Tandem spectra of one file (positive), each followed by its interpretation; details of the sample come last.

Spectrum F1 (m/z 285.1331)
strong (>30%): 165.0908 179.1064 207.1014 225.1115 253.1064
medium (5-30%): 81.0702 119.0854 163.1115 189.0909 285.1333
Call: Composition C14H21O6+; not identified further. Estimated probability 1.00.
Peak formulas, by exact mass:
  285.1333 C14H21O6+ precursor
  253.1064 C13H17O5+ loss of CH4O
  225.1115 C12H17O4+ loss of C2H4O2
  207.1014 C12H15O3+ loss of C2H6O3
  189.0909 C12H13O2+ loss of C2H8O4
  179.1064 C11H15O2+ loss of C3H6O4
  165.0908 C10H13O2+ loss of C4H8O4
  163.1115 C11H15O+ loss of C3H6O5
  119.0854 C9H11+ loss of C5H10O6
  81.0702 C6H9+

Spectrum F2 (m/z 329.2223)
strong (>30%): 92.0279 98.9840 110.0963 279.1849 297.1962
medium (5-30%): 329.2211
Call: Composition C20H29N2O2+; not identified further. Estimated probability 0.96.
Peak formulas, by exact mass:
  329.2211 C20H29N2O2+ precursor
  297.1962 C19H25N2O+ loss of CH4O
  279.1849 C19H23N2+ loss of CH6O2
  110.0963 C7H12N+

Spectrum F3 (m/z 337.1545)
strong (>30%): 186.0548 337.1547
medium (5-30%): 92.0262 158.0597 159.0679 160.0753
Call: Composition C20H21N2O3+; not identified further. Estimated probability 0.98.
Peak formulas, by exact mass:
  337.1547 C20H21N2O3+ precursor
  186.0548 C11H8NO2+ loss of C9H13NO
  160.0753 C10H10NO+ loss of C10H11NO2
  159.0679 C10H9NO+•
  158.0597 C10H8NO+ loss of C10H13NO2
  92.0262 C6H4O+•

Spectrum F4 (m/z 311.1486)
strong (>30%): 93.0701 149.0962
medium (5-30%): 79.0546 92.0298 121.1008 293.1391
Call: Composition C16H23O6+; not identified further. Estimated probability 1.00.
Peak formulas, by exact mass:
  293.1391 C16H21O5+ loss of H2O
  149.0962 C10H13O+ loss of C6H10O5
  121.1008 C9H13+ loss of C7H10O6
  93.0701 C7H9+
  79.0546 C6H7+

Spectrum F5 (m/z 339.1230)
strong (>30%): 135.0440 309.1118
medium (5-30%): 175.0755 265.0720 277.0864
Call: Composition C20H19O5+; not identified further. Estimated probability 1.00.
Peak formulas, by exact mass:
  309.1118 C19H17O4+ loss of CH2O
  277.0864 C18H13O3+ loss of C2H6O2
  175.0755 C11H11O2+ loss of C9H8O3
  135.0440 C8H7O2+
Candidates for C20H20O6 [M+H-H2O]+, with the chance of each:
  Pluviatilol, COc1cc(C2OCC3C(c4ccc5c(c4)OCO5)OCC23)ccc1O: 0.22
  Cubebin, OC1OCC(Cc2ccc3c(c2)OCO3)C1Cc1ccc2c(c1)OCO2: 0.19
  dihydrosesamin, OCC1C(Cc2ccc3c(c2)OCO3)COC1c1ccc2c(c1)OCO2: 0.04
  COc1cc(C=CCO)cc2c1OC(c1ccc3c(c1)OCO3)C2CO (in silico): 0.04
  something else: 0.51
